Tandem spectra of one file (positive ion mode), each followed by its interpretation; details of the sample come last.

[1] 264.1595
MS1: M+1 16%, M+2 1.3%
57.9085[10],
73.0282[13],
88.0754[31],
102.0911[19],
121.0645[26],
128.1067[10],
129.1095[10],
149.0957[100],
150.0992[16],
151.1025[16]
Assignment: Likely formula C15H21NO3 ([M+H]+, ion C15H22NO3+). Retention time: 46 s. Energy setting: 35.
Fragment ions: m/z 73.0282 C3H5O2+; m/z 88.0754 C4H10NO+; m/z 102.0911 C5H12NO+; m/z 121.0645 C8H9O+; m/z 128.1067 C7H14NO+; m/z 149.0957 C10H13O+
Candidates for C15H21NO3 [M+H]+, with the chance of each: 2-(4-methoxyphenyl)-2-methyl-1-morpholin-4-ylpropan-1-one, COc1ccc(C(C)(C)C(=O)N2CCOCC2)cc1: 0.06; 1-(4-methoxyphenyl)-2-methyl-2-morpholin-4-ylpropan-1-one, COc1ccc(C(=O)C(C)(C)N2CCOCC2)cc1: 0.04; 2-(2-methoxyphenyl)-2-methyl-1-morpholin-4-ylpropan-1-one, COc1ccccc1C(C)(C)C(=O)N1CCOCC1: 0.03; other: 0.87

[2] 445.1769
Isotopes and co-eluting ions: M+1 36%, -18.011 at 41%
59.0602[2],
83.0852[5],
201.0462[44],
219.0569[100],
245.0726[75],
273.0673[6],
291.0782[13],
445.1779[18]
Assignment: Unknown. Retention time: 47 s. Energy setting: 35.

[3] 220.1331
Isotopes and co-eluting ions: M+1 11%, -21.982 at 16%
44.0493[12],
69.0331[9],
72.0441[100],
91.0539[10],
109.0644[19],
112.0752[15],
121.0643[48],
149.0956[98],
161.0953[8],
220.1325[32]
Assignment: The ion is C13H18NO2+. Retention time: 50 s. Energy setting: 35.
Fragment ions: m/z 44.0493 C2H6N+; m/z 69.0331 C4H5O+; m/z 72.0441 C3H6NO+; m/z 91.0539 C7H7+; m/z 109.0644 C7H9O+; m/z 112.0752 C6H10NO+; m/z 121.0643 C8H9O+ (loss of C5H9NO); m/z 149.0956 C10H13O+ (loss of C3H5NO); m/z 161.0953 C11H13O+ (loss of C2H5NO); m/z 220.1325 precursor

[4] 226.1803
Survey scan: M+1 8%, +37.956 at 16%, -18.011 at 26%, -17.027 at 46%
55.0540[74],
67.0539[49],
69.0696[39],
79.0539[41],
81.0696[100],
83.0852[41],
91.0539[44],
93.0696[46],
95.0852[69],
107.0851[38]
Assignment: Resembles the [M+H-H2O]+ spectrum of FA 13:1;O2 (m/z 227.1642); the precursor differs by +HN -O. That gives C13H24NO2+. Treat the relationship as a lead only. Retention time: 47 s. Energy setting: 35.
Fragment ions: m/z 55.0540 C4H7+; m/z 67.0539 C5H7+; m/z 69.0696 C5H9+; m/z 79.0539 C6H7+; m/z 81.0696 C6H9+; m/z 83.0852 C6H11+; m/z 93.0696 C7H9+; m/z 95.0852 C7H11+; m/z 107.0851 C8H11+

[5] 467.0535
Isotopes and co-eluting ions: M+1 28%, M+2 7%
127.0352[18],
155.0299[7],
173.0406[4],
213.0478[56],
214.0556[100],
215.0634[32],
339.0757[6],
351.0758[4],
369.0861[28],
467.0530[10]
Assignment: No annotation. Retention time: 46 s. Energy setting: 35.

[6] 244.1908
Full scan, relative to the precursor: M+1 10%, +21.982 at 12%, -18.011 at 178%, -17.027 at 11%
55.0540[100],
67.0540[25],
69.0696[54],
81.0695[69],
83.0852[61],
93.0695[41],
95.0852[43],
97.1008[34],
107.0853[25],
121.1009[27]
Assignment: Likely formula C13H25NO3 ([M+H]+, ion C13H26NO3+). Retention time: 46 s. Energy setting: 35.
Fragment ions: m/z 55.0540 C4H7+; m/z 67.0540 C5H7+; m/z 69.0696 C5H9+; m/z 81.0695 C6H9+; m/z 83.0852 C6H11+; m/z 93.0695 C7H9+; m/z 95.0852 C7H11+; m/z 97.1008 C7H13+; m/z 107.0853 C8H11+; m/z 121.1009 C9H13+

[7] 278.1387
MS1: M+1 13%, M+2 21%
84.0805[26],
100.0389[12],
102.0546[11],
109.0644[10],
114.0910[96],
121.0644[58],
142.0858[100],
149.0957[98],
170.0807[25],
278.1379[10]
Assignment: The ion is C15H20NO4+. Likely class: Carboxylic acids and derivatives. Retention time: 48 s. Energy setting: 35.
Fragment ions: m/z 84.0805 C5H10N+; m/z 100.0389 C4H6NO2+; m/z 102.0546 C4H8NO2+; m/z 109.0644 C7H9O+; m/z 114.0910 C6H12NO+; m/z 121.0644 C8H9O+; m/z 142.0858 C7H12NO2+; m/z 149.0957 C10H13O+; m/z 170.0807 C8H12NO3+; m/z 278.1379 precursor

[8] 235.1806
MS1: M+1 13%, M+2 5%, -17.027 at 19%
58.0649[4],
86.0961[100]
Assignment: Likely formula C14H22N2O ([M+H]+, ion C14H23N2O+). Retention time: 50 s. Energy setting: 35.
Fragment ions: m/z 86.0961 C5H12N+

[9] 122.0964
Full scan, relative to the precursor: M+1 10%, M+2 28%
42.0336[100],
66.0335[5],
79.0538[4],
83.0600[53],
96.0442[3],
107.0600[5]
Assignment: Likely formula C8H11N ([M+H]+, ion C8H12N+). Retention time: 46 s. Energy setting: 35.
Fragment ions: m/z 42.0336 C2H4N+ (loss of C6H8); m/z 66.0335 C4H4N+ (loss of C4H8)
Candidates for C8H11N [M+H]+, with the chance of each: Phenethylamine, NCCc1ccccc1: 0.09; 2,6-Xylidine, Cc1cccc(C)c1N: 0.04; other: 0.87

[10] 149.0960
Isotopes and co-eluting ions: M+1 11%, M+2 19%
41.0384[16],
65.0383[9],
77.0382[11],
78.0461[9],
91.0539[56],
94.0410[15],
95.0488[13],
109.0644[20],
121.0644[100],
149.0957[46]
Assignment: The ion is C10H13O+. Retention time: 47 s. Energy setting: 35.
Fragment ions: m/z 41.0384 C3H5+; m/z 65.0383 C5H5+ (loss of C5H8O); m/z 77.0382 C6H5+ (loss of C4H8O); m/z 91.0539 C7H7+ (loss of C3H6O); m/z 94.0410 C6H6O+•; m/z 95.0488 C6H7O+ (loss of C4H6); m/z 109.0644 C7H9O+ (loss of C3H4); m/z 121.0644 C8H9O+ (loss of C2H4); m/z 149.0957 precursor

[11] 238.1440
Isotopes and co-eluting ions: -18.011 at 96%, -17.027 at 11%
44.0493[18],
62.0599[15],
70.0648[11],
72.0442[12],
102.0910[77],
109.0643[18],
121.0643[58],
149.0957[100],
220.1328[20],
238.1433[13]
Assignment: No annotation. Retention time: 49 s. Energy setting: 35.

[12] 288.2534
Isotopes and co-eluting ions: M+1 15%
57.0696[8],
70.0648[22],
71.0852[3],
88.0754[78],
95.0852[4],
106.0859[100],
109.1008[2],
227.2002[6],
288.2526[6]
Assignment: Putatively Lauryl diethanolamide (C16H33NO3, [M+H]+): CCCCCCCCCCCC(=O)N(CCO)CCO Chain, branch and double-bond positions are not determined. Class: Lipids and lipid-like molecules / Fatty Acyls. Retention time: 48 s. Energy setting: 35.
Fragment ions: m/z 57.0696 C4H9+; m/z 70.0648 C4H8N+; m/z 71.0852 C5H11+; m/z 88.0754 C4H10NO+; m/z 95.0852 C7H11+; m/z 106.0859 C4H12NO2+; m/z 109.1008 C8H13+; m/z 227.2002 C14H27O2+ (loss of C2H7NO); m/z 288.2526 precursor

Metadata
Sample origin: Homo sapiens
MS platform: Thermo Orbitrap Fusion Lumos Tribrid
Study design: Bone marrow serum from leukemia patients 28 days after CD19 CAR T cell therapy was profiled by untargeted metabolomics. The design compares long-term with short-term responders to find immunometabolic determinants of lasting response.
Time: day 28 after CAR T infusion
Clinical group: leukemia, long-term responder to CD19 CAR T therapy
Material: bone marrow serum
Treatment: CD19 CAR T cell therapy
Method: HILIC positive
Dataset: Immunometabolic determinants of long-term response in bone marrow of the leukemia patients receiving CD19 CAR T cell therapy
